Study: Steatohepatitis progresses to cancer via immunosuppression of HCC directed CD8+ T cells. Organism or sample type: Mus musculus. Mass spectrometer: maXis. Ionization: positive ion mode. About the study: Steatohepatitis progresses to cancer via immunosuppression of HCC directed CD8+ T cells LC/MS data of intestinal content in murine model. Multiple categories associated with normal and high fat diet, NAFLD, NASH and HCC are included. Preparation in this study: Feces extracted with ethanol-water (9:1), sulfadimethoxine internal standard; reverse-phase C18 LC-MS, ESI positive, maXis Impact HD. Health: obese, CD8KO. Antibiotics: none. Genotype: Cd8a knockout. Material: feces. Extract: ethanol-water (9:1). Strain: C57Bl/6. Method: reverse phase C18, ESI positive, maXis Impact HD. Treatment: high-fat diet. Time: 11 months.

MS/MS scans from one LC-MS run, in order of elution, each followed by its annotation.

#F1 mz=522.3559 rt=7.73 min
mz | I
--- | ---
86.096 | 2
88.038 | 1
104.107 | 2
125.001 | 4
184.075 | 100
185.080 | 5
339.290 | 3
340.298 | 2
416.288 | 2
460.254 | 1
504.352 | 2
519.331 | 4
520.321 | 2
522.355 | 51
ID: Level 3: LPC 18:1 | C26H52NO7P | [M+H]+. The chain is known only by its carbons and double bonds.

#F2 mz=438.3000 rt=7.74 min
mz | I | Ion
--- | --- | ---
142.027 | 1 | C2H9NO4P+
155.012 | 3 | 
198.055 | 2 | 
266.287 | 30 | C18H36N+
267.291 | 5 | 
284.298 | 9 | C18H38NO+
285.302 | 1 | 
364.263 | 3 | 
365.268 | 1 | 
395.258 | 3 | 
397.273 | 1 | 
420.289 | 6 | C21H43NO5P+ (H2O lost)
421.291 | 1 | 
438.300 | 100 | precursor
ID: Tentative: LPE O-16:1 (C21H44NO6P, [M+H]+). Compound class: ether lysophosphatidylethanolamine.

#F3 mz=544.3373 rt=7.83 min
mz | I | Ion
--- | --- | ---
86.097 | 4 | C5H12N+
104.107 | 27 | C5H14NO+
146.983 | 7 | 
184.075 | 5 | 
287.238 | 1 | 
339.291 | 9 | 
340.290 | 4 | 
485.265 | 66 | C23H43NaO7P+ (C3H9N lost)
486.268 | 18 | 
487.278 | 2 | 
541.331 | 5 | 
541.828 | 3 | 
542.321 | 1 | 
544.338 | 100 | precursor
ID: [M+Na]+ of C26H52NO7P. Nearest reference: LPC 18:1; the fit is partial. Double-bond position and branching are not determined. Compound class: lysophosphatidylcholine.

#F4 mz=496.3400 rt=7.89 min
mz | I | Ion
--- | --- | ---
86.094 | 7 | 
104.109 | 19 | C5H14NO+
125.003 | 16 | 
135.119 | 8 | C10H15+
184.075 | 93 | 
185.078 | 8 | 
247.058 | 7 | 
339.290 | 10 | C21H39O3+
477.318 | 6 | 
478.283 | 7 | 
478.337 | 9 | C24H49NO6P+ (H2O lost)
493.318 | 12 | 
494.321 | 26 | 
496.340 | 100 | precursor
ID: [M+H]+ of LPC 16:0, C24H50NO7P (rule-based lipid annotation).

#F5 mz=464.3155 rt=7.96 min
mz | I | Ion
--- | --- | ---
142.028 | 2 | 
155.011 | 3 | 
173.023 | 3 | 
292.302 | 25 | C20H38N+
293.306 | 5 | 
310.313 | 9 | C20H40NO+
311.316 | 2 | 
327.291 | 1 | C20H39O3+
390.278 | 3 | C20H41NO4P+ (C3H6O2 lost)
421.273 | 1 | C21H42O6P+ (C2H5N lost)
423.287 | 3 | C21H44O6P+ (C2H3N lost)
446.305 | 5 | C23H45NO5P+ (H2O lost)
448.320 | 2 | 
464.315 | 100 | precursor
ID: Ion C23H47NO6P+, likely [M+H]+ of C23H46NO6P; structure open. Class: Glycerophospholipids.
Ranked candidates for C23H46NO6P [M+H]+: CCCCCC=CCC=CCCCCCCCCNCCOP(=O)(O)OCC(O)CO (in silico) (0.14); not listed (0.86)

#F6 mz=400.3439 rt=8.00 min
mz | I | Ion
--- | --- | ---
85.028 | 25 | C4H5O2+
86.032 | 1 | 
144.102 | 2 | C7H14NO2+
239.238 | 2 | C16H31O+
257.251 | 1 | 
341.272 | 6 | C20H37O4+ (C3H9N lost)
400.344 | 100 | precursor
ID: acylcarnitine; CAR 16:0; C23H45NO4; [M+H]+.

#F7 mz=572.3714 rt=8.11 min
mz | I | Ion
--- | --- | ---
104.108 | 40 | C5H14NO+
105.108 | 5 | 
125.001 | 6 | C2H6O4P+
140.070 | 6 | C7H10NO2+
184.076 | 71 | 
258.110 | 6 | C8H21NO6P+
365.307 | 6 | C23H41O3+
510.797 | 6 | 
511.282 | 31 | 
512.283 | 11 | 
569.342 | 8 | 
570.357 | 46 | 
570.459 | 6 | 
572.373 | 100 | precursor
ID: Level 3: LPC 22:4 | C30H54NO7P | [M+H]+.

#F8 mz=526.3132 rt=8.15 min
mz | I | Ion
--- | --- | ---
104.107 | 4 | C5H14NO+
184.075 | 5 | 
285.283 | 2 | 
339.289 | 4 | C21H39O3+
341.253 | 2 | 
341.306 | 100 | C21H41O3+
342.310 | 16 | 
343.316 | 2 | 
354.303 | 3 | 
469.269 | 5 | 
471.284 | 14 | 
523.358 | 2 | 
524.365 | 2 | 
526.311 | 5 | precursor
ID: Composition C24H49NO9P+; not identified further. Class: Glycerophospholipids.

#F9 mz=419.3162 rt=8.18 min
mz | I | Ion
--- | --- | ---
145.102 | 23 | C11H13+
199.149 | 18 | C15H19+
201.165 | 15 | C15H21+
213.167 | 15 | C16H21+
227.180 | 17 | C17H23+
309.258 | 70 | C23H33+
337.253 | 29 | C24H33O+ (C2H10O3 lost)
355.266 | 67 | C24H35O2+ (C2H8O2 lost)
356.268 | 22 | 
373.273 | 100 | C24H37O3+ (C2H6O lost)
374.277 | 19 | 
383.294 | 22 | C26H39O2+ (2 H2O lost)
399.328 | 20 | 
419.319 | 74 | precursor
ID: Composition C26H43O4+; not identified further. Class: Steroids and steroid derivatives.

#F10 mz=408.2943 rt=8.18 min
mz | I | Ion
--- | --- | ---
81.069 | 54 | C6H9+
93.067 | 10 | 
95.087 | 17 | C7H11+
109.101 | 20 | C8H13+
121.103 | 24 | C9H13+
123.117 | 14 | C9H15+
135.119 | 10 | C10H15+
136.044 | 100 | C4H10NO2S+
137.133 | 21 | C10H17+
149.134 | 28 | C11H17+
203.179 | 14 | C15H23+
217.197 | 12 | 
273.261 | 15 | 
408.292 | 69 | precursor
ID: Ion C24H42NO2S+, likely [M+H]+ of C24H41NO2S; structure open. Class: Prenol lipids.
Ranked candidates for C24H41NO2S [M+H]+: COC(=O)C(N)CSCC=C(C)CCC=C(C)CCC=C(C)CCC=C(C)C (0.33); COC(=O)C(CS)NCC=C(C)CCC=C(C)CCC=C(C)CCC=C(C)C (0.05); COC(=O)C(N)CSC(C=C(C)CCC=C(C)C)CC=C(C)CCC=C(C)C (0.03); not listed (0.59)

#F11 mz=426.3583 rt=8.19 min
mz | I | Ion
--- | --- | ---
81.070 | 1 | 
83.085 | 1 | 
85.028 | 23 | C4H5O2+
86.031 | 2 | 
97.103 | 1 | C7H13+
121.103 | 1 | C9H13+
125.133 | 1 | 
135.118 | 1 | C10H15+
144.103 | 3 | C7H14NO2+
265.253 | 1 | C18H33O+
297.211 | 1 | 
367.288 | 5 | C22H39O4+ (C3H9N lost)
368.288 | 1 | 
426.359 | 100 | precursor
ID: Fragments are those of a acylcarnitine. Mass fits CAR 18:1, C25H47NO4, as [M+H]+.

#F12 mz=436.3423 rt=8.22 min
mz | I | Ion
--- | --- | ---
179.040 | 17 | 
196.065 | 8 | 
199.149 | 11 | C15H19+
213.170 | 8 | 
255.213 | 8 | 
309.258 | 31 | C23H33+
326.265 | 9 | 
355.267 | 40 | C24H35O2+ (C2H11NO2 lost)
358.238 | 14 | 
373.273 | 22 | C24H37O3+ (C2H9NO lost)
374.281 | 15 | 
419.318 | 100 | C26H43O4+ (NH3 lost)
420.313 | 20 | C25H42NO4+ (CH4 lost)
434.295 | 14 | 
ID: Composition C26H46NO4+; not identified further. Class: Steroids and steroid derivatives.

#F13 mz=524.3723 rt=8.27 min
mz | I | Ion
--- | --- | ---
125.001 | 5 | C2H6O4P+
184.075 | 100 | 
185.078 | 7 | 
341.307 | 9 | C21H41O3+
342.311 | 2 | 
421.273 | 1 | 
506.362 | 1 | 
524.372 | 67 | precursor
ID: Composition C26H55NO7P+; not identified further. Class: Glycerophospholipids.

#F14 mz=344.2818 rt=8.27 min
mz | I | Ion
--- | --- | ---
76.039 | 45 | C2H6NO2+
97.064 | 11 | C6H9O+
111.079 | 9 | C7H11O+
121.101 | 9 | C9H13+
137.128 | 6 | 
179.038 | 6 | 
191.109 | 5 | 
233.232 | 6 | 
251.250 | 13 | 
326.269 | 69 | C19H36NO3+ (H2O lost)
327.250 | 8 | 
327.273 | 19 | 
342.305 | 5 | 
344.282 | 100 | precursor
ID: Composition C19H38NO4+; not identified further.

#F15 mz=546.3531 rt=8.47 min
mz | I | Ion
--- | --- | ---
86.096 | 4 | C5H12N+
104.108 | 28 | C5H14NO+
105.112 | 2 | 
146.983 | 8 | 
184.074 | 4 | 
341.306 | 8 | C21H41O3+
342.308 | 2 | 
487.280 | 72 | C23H45NaO7P+ (C3H9N lost)
488.284 | 15 | 
489.289 | 4 | 
543.347 | 7 | 
543.851 | 3 | 
544.352 | 2 | 
546.353 | 100 | precursor
ID: Lipid LPC 18:0 (C26H54NO7P, [M+Na]+), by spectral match. Branching and the place of the chain on the backbone are not determined. Compound class: lysophosphatidylcholine.

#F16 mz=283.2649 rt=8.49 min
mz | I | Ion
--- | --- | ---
83.084 | 30 | C6H11+
95.085 | 26 | C7H11+
121.101 | 22 | C9H13+
125.096 | 24 | C8H13O+
135.118 | 33 | C10H15+
139.112 | 25 | C9H15O+
149.133 | 25 | C11H17+
153.129 | 28 | C10H17O+
163.150 | 30 | 
181.159 | 24 | C12H21O+
247.244 | 83 | C18H31+ (2 H2O lost)
265.254 | 100 | C18H33O+ (H2O lost)
266.258 | 30 | 
283.264 | 39 | precursor
ID: Composition C18H35O2+; not identified further.

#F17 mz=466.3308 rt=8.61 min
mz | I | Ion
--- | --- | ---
142.028 | 2 | 
155.013 | 2 | 
198.054 | 2 | 
294.318 | 31 | C20H40N+
295.321 | 6 | 
312.329 | 9 | C20H42NO+
313.331 | 2 | 
392.295 | 4 | C20H43NO4P+ (C3H6O2 lost)
423.290 | 2 | C21H44O6P+ (C2H5N lost)
425.304 | 5 | C21H46O6P+ (C2H3N lost)
448.320 | 5 | C23H47NO5P+ (H2O lost)
449.327 | 1 | 
450.335 | 3 | 
466.330 | 100 | precursor
ID: Ion C23H49NO6P+, likely [M+H]+ of C23H48NO6P; structure open. Class: Glycerophospholipids.
Ranked candidates for C23H48NO6P [M+H]+: CCCCCCCCC=CCCCCCCCCNCCOP(=O)(O)OCC(O)CO (in silico) (0.09); not listed (0.91)

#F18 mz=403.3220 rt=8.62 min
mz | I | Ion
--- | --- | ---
81.070 | 8 | C6H9+
135.119 | 12 | 
145.102 | 6 | C11H13+
147.115 | 8 | 
161.134 | 5 | C12H17+
201.167 | 7 | C15H21+
228.977 | 5 | 
229.194 | 5 | C17H25+
303.236 | 5 | C20H31O2+
321.259 | 8 | C24H33+ (C2H10O3 lost)
339.270 | 10 | C24H35O+ (C2H8O2 lost)
340.270 | 5 | 
385.312 | 100 | C26H41O2+ (H2O lost)
386.315 | 17 | 
ID: Composition C26H43O3+; not identified further. Class: Steroids and steroid derivatives.

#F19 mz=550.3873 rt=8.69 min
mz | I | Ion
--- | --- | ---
104.108 | 18 | C5H14NO+
105.107 | 3 | 
125.002 | 4 | C2H6O4P+
132.102 | 2 | 
184.075 | 66 | 
185.079 | 3 | 
258.112 | 2 | 
341.310 | 2 | 
372.245 | 1 | 
532.375 | 4 | C28H55NO6P+ (H2O lost)
533.383 | 2 | 
547.359 | 7 | 
548.366 | 5 | 
550.386 | 100 | precursor
ID: lysophosphatidylcholine; LPC 20:1; C28H56NO7P; [M+H]+. Double-bond position and branching are not determined.

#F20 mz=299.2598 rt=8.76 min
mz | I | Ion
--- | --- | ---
81.070 | 5 | C6H9+
83.085 | 5 | C6H11+
95.085 | 7 | C7H11+
97.101 | 5 | C7H13+
123.118 | 6 | C9H15+
125.132 | 4 | C9H17+
141.128 | 28 | C9H17O+
179.144 | 4 | 
245.230 | 5 | C18H29+ (3 H2O lost)
253.257 | 10 | 
254.257 | 5 | 
263.238 | 16 | C18H31O+ (2 H2O lost)
281.249 | 16 | C18H33O2+ (H2O lost)
299.260 | 100 | precursor
ID: Composition C18H35O3+; not identified further.

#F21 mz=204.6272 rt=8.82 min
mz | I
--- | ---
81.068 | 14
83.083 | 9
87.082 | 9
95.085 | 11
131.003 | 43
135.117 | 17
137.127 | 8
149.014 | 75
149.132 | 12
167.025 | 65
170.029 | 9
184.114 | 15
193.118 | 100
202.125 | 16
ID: Unknown.

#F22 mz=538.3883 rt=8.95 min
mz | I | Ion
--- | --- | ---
104.107 | 47 | C5H14NO+
125.001 | 13 | C2H6O4P+
184.076 | 98 | 
185.077 | 9 | 
195.007 | 14 | 
355.327 | 10 | 
367.318 | 8 | C23H43O3+
520.363 | 11 | 
535.303 | 74 | 
535.364 | 11 | 
535.392 | 9 | 
536.306 | 27 | 
536.408 | 90 | 
538.390 | 100 | precursor
ID: Fragments are those of a lysophosphatidylcholine. Mass fits LPC 19:0, C27H56NO7P, as [M+H]+.

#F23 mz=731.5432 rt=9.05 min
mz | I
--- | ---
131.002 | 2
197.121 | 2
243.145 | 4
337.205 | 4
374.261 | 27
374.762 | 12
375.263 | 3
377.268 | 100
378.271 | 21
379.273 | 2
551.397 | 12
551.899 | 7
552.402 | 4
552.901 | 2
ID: Composition C42H76NaO8+; not identified further.

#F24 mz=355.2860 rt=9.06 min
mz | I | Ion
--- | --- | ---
81.070 | 33 | C6H9+
83.085 | 11 | C6H11+
95.085 | 27 | C7H11+
109.101 | 22 | C8H13+
121.101 | 17 | C9H13+
123.117 | 20 | C9H15+
133.103 | 10 | C10H13+
161.136 | 10 | 
245.228 | 49 | C18H29+
246.231 | 11 | 
263.239 | 100 | C18H31O+ (C3H8O3 lost)
264.242 | 19 | 
337.276 | 61 | C21H37O3+ (H2O lost)
355.282 | 18 | precursor
ID: Level 3: C21H38O4 | [M+H]+ | MG 18:2 or isomer. Belongs to monoacylglycerol.

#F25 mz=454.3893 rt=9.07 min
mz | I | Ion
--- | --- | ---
85.028 | 15 | C4H5O2+
135.116 | 2 | C10H15+
144.104 | 3 | C7H14NO2+
155.010 | 1 | 
183.049 | 2 | 
193.194 | 1 | C14H25+
293.288 | 2 | C20H37O+
294.292 | 1 | 
297.208 | 2 | C17H29O4+
313.275 | 3 | C19H37O3+
395.315 | 3 | C24H43O4+ (C3H9N lost)
403.335 | 1 | 
421.273 | 1 | 
454.390 | 100 | precursor
ID: Level 3: CAR 20:1 | C27H51NO4 | [M+H]+.

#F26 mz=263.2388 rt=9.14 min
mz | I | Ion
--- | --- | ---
81.070 | 13 | C6H9+
93.069 | 4 | C7H9+
95.085 | 11 | C7H11+
109.102 | 10 | C8H13+
121.102 | 9 | C9H13+
123.119 | 5 | C9H15+
137.140 | 4 | 
147.120 | 6 | 
161.132 | 6 | C12H17+
165.164 | 4 | C12H21+ (C6H10O lost)
175.148 | 7 | C13H19+ (C5H12O lost)
245.229 | 26 | C18H29+ (H2O lost)
246.233 | 5 | 
263.238 | 100 | precursor
ID: Composition C18H31O+; not identified further. Class: Fatty Acyls. May be an in-source fragment.

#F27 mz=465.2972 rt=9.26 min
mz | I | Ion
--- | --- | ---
155.011 | 22 | C3H8O5P+
183.043 | 66 | 
201.054 | 10 | 
265.256 | 6 | C18H33O+
333.281 | 10 | C22H37O2+
339.291 | 100 | C21H39O3+
340.294 | 20 | 
341.298 | 7 | 
349.242 | 9 | C21H33O4+
445.339 | 10 | 
447.286 | 38 | C23H44O6P+ (H2O lost)
447.350 | 7 | 
448.290 | 12 | 
463.347 | 11 | 
ID: Ion C23H46O7P+, likely [M+H]+ of C23H45O7P; structure open. Class: Glycerophospholipids.
Ranked candidates for C23H45O7P [M+H]+: CCCCCCCCC=CCCCCCCCC(=O)OCC(O)COP(=O)(O)OCC (0.50); CCCCCCCCC=CCCCCCCCC(=O)OCC(O)COP(=O)(OC)OC (0.18); not listed (0.32)

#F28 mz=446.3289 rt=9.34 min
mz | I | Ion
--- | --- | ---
119.053 | 12 | 
119.084 | 11 | 
136.078 | 61 | C8H10NO+
155.013 | 17 | 
165.055 | 34 | C9H9O3+
182.082 | 100 | C9H12NO3+
183.048 | 26 | 
183.111 | 12 | 
377.270 | 23 | C23H37O4+ (C4H7N lost)
378.281 | 11 | C26H36NO+ (CH8O3 lost)
399.769 | 10 | 
443.940 | 12 | 
444.345 | 29 | 
446.323 | 27 | 
ID: Composition C27H44NO4+; not identified further. Class: Carboxylic acids and derivatives.

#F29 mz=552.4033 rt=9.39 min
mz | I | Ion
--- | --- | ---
86.095 | 5 | C5H12N+
104.107 | 27 | C5H14NO+
124.999 | 5 | C2H6O4P+
131.071 | 17 | C6H11O3+
149.012 | 5 | 
184.075 | 86 | 
206.124 | 5 | 
337.203 | 13 | 
338.211 | 7 | C15H33NO5P+
369.339 | 10 | C23H45O3+
374.259 | 38 | 
374.764 | 27 | 
375.268 | 9 | C20H40O4P+
552.403 | 100 | precursor
ID: Lipid: LPC 20:0 (C28H58NO7P, [M+H]+).

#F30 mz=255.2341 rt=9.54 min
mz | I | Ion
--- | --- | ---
81.071 | 29 | C6H9+
83.087 | 54 | C6H11+
93.072 | 28 | C7H9+
97.102 | 55 | C7H13+
99.115 | 26 | 
111.083 | 45 | 
111.117 | 26 | C8H15+
121.101 | 30 | C9H13+
129.092 | 26 | C7H13O2+
149.135 | 47 | 
153.129 | 30 | C10H17O+
219.213 | 57 | C16H27+ (2 H2O lost)
237.222 | 100 | C16H29O+ (H2O lost)
255.233 | 37 | precursor
ID: Composition C16H31O2+; not identified further.

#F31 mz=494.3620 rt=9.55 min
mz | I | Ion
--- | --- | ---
142.027 | 4 | 
155.013 | 7 | 
198.057 | 2 | 
322.350 | 57 | C22H44N+
323.353 | 10 | 
340.360 | 14 | C22H46NO+
341.362 | 3 | 
420.323 | 6 | C22H47NO4P+ (C3H6O2 lost)
453.334 | 5 | 
476.350 | 7 | C25H51NO5P+ (H2O lost)
478.369 | 3 | 
479.377 | 2 | 
491.371 | 2 | 
494.362 | 100 | precursor
ID: Tentative: LPE O-20:1 (C25H52NO6P, [M+H]+). (ether lysophosphatidylethanolamine)

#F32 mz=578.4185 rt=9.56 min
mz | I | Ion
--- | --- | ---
104.106 | 15 | C5H14NO+
125.000 | 8 | C2H6O4P+
184.076 | 100 | 
213.166 | 4 | 
258.111 | 4 | 
339.292 | 6 | C21H39O3+
395.350 | 7 | C25H47O3+
396.354 | 5 | 
560.418 | 4 | 
561.413 | 5 | 
575.393 | 25 | 
576.389 | 9 | 
576.434 | 6 | 
578.417 | 98 | precursor
ID: [M+H]+ of LPC 22:1, C30H60NO7P (rule-based lipid annotation).

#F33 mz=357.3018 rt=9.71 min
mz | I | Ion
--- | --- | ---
81.069 | 17 | C6H9+
83.084 | 13 | C6H11+
95.085 | 17 | C7H11+
97.101 | 9 | C7H13+
109.102 | 10 | C8H13+
111.118 | 9 | C8H15+
121.102 | 23 | C9H13+
135.118 | 22 | C10H15+
247.244 | 32 | C18H31+
265.256 | 100 | C18H33O+ (C3H8O3 lost)
266.259 | 19 | 
339.292 | 52 | C21H39O3+ (H2O lost)
340.296 | 15 | 
357.302 | 19 | precursor
ID: MG 18:1, C21H40O4, [M+H]+ (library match). The chain is known only by its carbons and double bonds. Compound class: monoacylglycerol.
